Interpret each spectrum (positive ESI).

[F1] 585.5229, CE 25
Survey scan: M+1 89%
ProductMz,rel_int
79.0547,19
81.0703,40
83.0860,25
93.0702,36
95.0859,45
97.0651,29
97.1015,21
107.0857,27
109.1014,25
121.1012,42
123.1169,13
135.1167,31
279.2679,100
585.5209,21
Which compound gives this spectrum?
Composition C39H69O3+; not identified further. This ion alone may not settle the call. Confidence 0.93. RT = 11.2 min.
Annotated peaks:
- 585.5209 = precursor
- 279.2679 = C19H35O+
- 135.1167 = C10H15+
- 123.1169 = C9H15+
- 121.1012 = C9H13+
- 109.1014 = C8H13+
- 107.0857 = C8H11+
- 97.1015 = C7H13+
- 97.0651 = C6H9O+
- 95.0859 = C7H11+
- 93.0702 = C7H9+
- 83.0860 = C6H11+
- 81.0703 = C6H9+
- 79.0547 = C6H7+

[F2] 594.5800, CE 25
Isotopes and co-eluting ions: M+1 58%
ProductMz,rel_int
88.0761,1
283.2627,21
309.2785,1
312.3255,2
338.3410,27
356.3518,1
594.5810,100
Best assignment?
Composition C38H76NO3+; not identified further. Confidence 0.98. RT = 11.2 min.
Annotated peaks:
- 594.5810 = precursor
- 356.3518 = C22H46NO2+
- 338.3410 = C22H44NO+
- 312.3255 = C20H42NO+
- 309.2785 = C20H37O2+
- 283.2627 = C18H35O2+
- 88.0761 = C4H10NO+

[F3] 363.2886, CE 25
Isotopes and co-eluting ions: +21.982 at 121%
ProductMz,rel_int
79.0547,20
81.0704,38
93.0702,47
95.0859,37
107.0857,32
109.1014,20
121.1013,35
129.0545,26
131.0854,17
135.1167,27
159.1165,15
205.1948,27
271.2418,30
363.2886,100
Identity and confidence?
Composition C23H39O3+; not identified further. Confidence 1.00. RT = 11.2 min.
Annotated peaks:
- 363.2886 = precursor
- 271.2418 = C20H31+ (loss of C3H8O3)
- 205.1948 = C15H25+
- 159.1165 = C12H15+
- 135.1167 = C10H15+
- 131.0854 = C10H11+
- 129.0545 = C6H9O3+
- 121.1013 = C9H13+
- 109.1014 = C8H13+
- 107.0857 = C8H11+
- 95.0859 = C7H11+
- 93.0702 = C7H9+
- 81.0704 = C6H9+
- 79.0547 = C6H7+

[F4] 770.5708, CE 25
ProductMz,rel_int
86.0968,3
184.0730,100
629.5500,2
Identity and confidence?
Best ion formula, uncertain: C43H81NO8P+. RT = 11.3 min.
Annotated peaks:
- 184.0730 = C5H15NO4P+

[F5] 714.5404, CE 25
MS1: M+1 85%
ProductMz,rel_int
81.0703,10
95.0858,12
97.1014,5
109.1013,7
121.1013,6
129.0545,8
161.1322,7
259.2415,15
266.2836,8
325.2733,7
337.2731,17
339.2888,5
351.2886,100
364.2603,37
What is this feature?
C40H77NO7P+; most likely C40H76NO7P as [M+H]+. No structure assigned. Class: Glycerophospholipids. Confidence 0.98. RT = 11.3 min.
Annotated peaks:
- 364.2603 = C18H39NO4P+
- 351.2886 = C22H39O3+
- 339.2888 = C21H39O3+
- 337.2731 = C21H37O3+
- 325.2733 = C20H37O3+
- 266.2836 = C18H36N+
- 259.2415 = C19H31+
- 161.1322 = C12H17+
- 129.0545 = C6H9O3+
- 121.1013 = C9H13+
- 109.1013 = C8H13+
- 97.1014 = C7H13+
- 95.0858 = C7H11+
- 81.0703 = C6H9+

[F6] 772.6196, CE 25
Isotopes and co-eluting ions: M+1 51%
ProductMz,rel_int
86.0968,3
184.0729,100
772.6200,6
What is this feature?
[M+H]+ of PC O-36:2, C44H86NO7P. Confidence 0.96. RT = 11.3 min.
Annotated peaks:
- 772.6200 = precursor
- 184.0729 = C5H15NO4P+

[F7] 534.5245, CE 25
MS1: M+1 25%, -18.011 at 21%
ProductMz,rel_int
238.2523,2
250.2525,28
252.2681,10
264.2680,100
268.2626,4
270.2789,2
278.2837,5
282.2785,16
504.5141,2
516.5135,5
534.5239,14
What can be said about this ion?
Fragments are those of a ceramide. Mass fits Cer 18:1;O2/17:0, C35H69NO3, as [M+H-H2O]+. RT = 11.3 min.
Annotated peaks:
- 534.5239 = precursor
- 516.5135 = C35H66NO+ (loss of H2O)
- 282.2785 = C18H36NO+
- 278.2837 = C19H36N+
- 264.2680 = C18H34N+
- 252.2681 = C17H34N+
- 250.2525 = C17H32N+

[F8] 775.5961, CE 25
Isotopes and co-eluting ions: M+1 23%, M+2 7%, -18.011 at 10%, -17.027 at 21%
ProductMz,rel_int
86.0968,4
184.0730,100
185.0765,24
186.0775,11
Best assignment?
Unassigned. RT = 11.3 min

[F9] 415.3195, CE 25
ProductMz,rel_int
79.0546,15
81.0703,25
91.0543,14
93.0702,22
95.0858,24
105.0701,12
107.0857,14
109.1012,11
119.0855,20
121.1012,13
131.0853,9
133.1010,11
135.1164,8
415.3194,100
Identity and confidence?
Composition C27H43O3+; not identified further. Confidence 1.00. RT = 11.3 min.
Annotated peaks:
- 415.3194 = precursor
- 135.1164 = C10H15+
- 133.1010 = C10H13+
- 131.0853 = C10H11+
- 121.1012 = C9H13+
- 119.0855 = C9H11+
- 109.1012 = C8H13+
- 107.0857 = C8H11+
- 105.0701 = C8H9+
- 95.0858 = C7H11+
- 93.0702 = C7H9+
- 91.0543 = C7H7+
- 81.0703 = C6H9+
- 79.0546 = C6H7+

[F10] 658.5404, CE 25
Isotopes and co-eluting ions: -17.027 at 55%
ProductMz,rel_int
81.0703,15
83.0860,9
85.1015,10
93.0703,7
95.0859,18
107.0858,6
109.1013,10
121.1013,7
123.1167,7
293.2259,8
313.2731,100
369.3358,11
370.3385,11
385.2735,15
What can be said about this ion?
diacylglycerol; DG 16:0_22:6; C41H68O5; [M+NH4]+. Double-bond positions are not determined. RT = 11.3 min.
Annotated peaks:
- 385.2735 = C25H37O3+
- 369.3358 = C23H45O3+
- 313.2731 = C19H37O3+
- 293.2259 = C22H29+
- 123.1167 = C9H15+
- 121.1013 = C9H13+
- 109.1013 = C8H13+
- 107.0858 = C8H11+
- 95.0859 = C7H11+
- 93.0703 = C7H9+
- 85.1015 = C6H13+
- 83.0860 = C6H11+
- 81.0703 = C6H9+

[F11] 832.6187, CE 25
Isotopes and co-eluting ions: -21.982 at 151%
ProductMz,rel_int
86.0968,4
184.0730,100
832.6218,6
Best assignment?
Composition C47H88NNaO7P+; not identified further. Class: Glycerophospholipids. This ion alone may not settle the call. Confidence 0.95. RT = 11.3 min

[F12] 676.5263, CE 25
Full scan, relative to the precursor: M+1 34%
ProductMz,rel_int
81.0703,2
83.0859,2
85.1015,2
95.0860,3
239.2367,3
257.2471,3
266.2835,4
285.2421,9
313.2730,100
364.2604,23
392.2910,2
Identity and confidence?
C37H75NO7P+; most likely C37H74NO7P as [M+H]+. No structure assigned. Confidence 0.99. RT = 11.4 min.
Annotated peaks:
- 364.2604 = C18H39NO4P+
- 313.2730 = C19H37O3+
- 285.2421 = C17H33O3+

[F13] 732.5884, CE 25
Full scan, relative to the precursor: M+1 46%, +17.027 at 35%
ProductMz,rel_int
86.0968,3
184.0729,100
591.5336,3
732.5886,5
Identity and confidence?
[M+H]+ of PC O-33:1, C41H82NO7P. Confidence 0.99. RT = 11.4 min.
Annotated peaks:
- 732.5886 = precursor
- 184.0729 = C5H15NO4P+

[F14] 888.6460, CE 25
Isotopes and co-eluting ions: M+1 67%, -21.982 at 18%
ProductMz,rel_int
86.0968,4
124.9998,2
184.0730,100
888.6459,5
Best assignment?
[M+H]+ of PC 44:7, C52H90NO8P. Confidence 1.00. RT = 11.4 min.
Annotated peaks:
- 888.6459 = precursor
- 184.0730 = C5H15NO4P+

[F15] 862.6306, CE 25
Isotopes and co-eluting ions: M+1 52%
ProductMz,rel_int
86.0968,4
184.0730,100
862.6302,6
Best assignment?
C50H89NO8P+; most likely C50H88NO8P as [M+H]+. No structure assigned. Confidence 0.93. RT = 11.4 min.
Annotated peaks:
- 862.6302 = precursor
- 184.0730 = C5H15NO4P+
- 86.0968 = C5H12N+

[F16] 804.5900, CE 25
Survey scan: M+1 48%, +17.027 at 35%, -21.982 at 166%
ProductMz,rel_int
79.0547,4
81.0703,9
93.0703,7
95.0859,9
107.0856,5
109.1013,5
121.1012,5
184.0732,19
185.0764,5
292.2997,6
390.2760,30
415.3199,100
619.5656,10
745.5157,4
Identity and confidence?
Composition C47H83NO7P+; not identified further. Class: Glycerophospholipids. Confidence 0.94. RT = 11.4 min.
Annotated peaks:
- 745.5157 = C44H74O7P+ (loss of C3H9N)
- 619.5656 = C40H75O4+
- 415.3199 = C27H43O3+
- 390.2760 = C20H41NO4P+
- 292.2997 = C20H38N+
- 184.0732 = C5H15NO4P+
- 121.1012 = C9H13+
- 109.1013 = C8H13+
- 107.0856 = C8H11+
- 95.0859 = C7H11+
- 93.0703 = C7H9+
- 81.0703 = C6H9+
- 79.0547 = C6H7+

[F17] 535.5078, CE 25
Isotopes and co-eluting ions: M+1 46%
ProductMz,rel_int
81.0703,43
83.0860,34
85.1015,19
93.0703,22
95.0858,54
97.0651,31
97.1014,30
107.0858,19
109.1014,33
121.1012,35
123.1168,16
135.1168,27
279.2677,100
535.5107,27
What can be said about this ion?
Level 4: C35H67O3+. RT = 11.4 min.
Annotated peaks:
- 535.5107 = precursor
- 279.2677 = C19H35O+
- 135.1168 = C10H15+
- 123.1168 = C9H15+
- 121.1012 = C9H13+
- 109.1014 = C8H13+
- 107.0858 = C8H11+
- 97.1014 = C7H13+
- 97.0651 = C6H9O+
- 95.0858 = C7H11+
- 93.0703 = C7H9+
- 85.1015 = C6H13+
- 83.0860 = C6H11+
- 81.0703 = C6H9+

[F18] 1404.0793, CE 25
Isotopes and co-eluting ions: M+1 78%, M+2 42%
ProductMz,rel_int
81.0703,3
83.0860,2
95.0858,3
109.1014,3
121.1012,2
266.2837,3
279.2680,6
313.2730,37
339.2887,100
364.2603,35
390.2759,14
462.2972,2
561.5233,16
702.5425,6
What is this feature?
[2M+H]+ of PE O-34:2, C39H76NO7P. This ion alone may not settle the call. Confidence 0.92. RT = 11.4 min.
Annotated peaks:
- 390.2759 = C20H41NO4P+
- 364.2603 = C18H39NO4P+
- 339.2887 = C21H39O3+
- 313.2730 = C19H37O3+
- 279.2680 = C19H35O+

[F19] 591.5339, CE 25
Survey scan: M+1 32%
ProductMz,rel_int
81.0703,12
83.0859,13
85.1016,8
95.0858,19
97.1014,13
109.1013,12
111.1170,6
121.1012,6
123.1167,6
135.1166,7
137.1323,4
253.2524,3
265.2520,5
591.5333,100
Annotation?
Composition C38H71O4+; not identified further. Confidence 1.00. RT = 11.5 min.
Annotated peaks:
- 591.5333 = precursor
- 265.2520 = C18H33O+
- 253.2524 = C17H33O+
- 137.1323 = C10H17+
- 135.1166 = C10H15+
- 123.1167 = C9H15+
- 121.1012 = C9H13+
- 111.1170 = C8H15+
- 109.1013 = C8H13+
- 97.1014 = C7H13+
- 95.0858 = C7H11+
- 85.1016 = C6H13+
- 83.0859 = C6H11+
- 81.0703 = C6H9+

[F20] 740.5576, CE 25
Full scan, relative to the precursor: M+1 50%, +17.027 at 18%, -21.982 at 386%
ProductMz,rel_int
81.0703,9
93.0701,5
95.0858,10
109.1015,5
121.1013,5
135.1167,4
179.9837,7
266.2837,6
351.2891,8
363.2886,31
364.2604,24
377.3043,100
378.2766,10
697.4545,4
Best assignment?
Composition C42H79NO7P+; not identified further. Confidence 0.99. RT = 11.5 min.
Annotated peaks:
- 378.2766 = C19H41NO4P+
- 377.3043 = C24H41O3+
- 364.2604 = C18H39NO4P+
- 363.2886 = C23H39O3+
- 351.2891 = C22H39O3+
- 266.2837 = C18H36N+
- 135.1167 = C10H15+
- 121.1013 = C9H13+
- 109.1015 = C8H13+
- 95.0858 = C7H11+
- 93.0701 = C7H9+
- 81.0703 = C6H9+

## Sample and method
Species: Homo sapiens
MS platform: ABI Sciex 6600 TripleTOF
Sample: material: Cultured cells; genotype: circLARP2 knockout; strain: PLC/PRF/5 (PLC) hepatocellular carcinoma cell line; chromatography: HILIC; ACQUITY UPLC BEH Amide (100 x 2.1mm,1.7um)
Study: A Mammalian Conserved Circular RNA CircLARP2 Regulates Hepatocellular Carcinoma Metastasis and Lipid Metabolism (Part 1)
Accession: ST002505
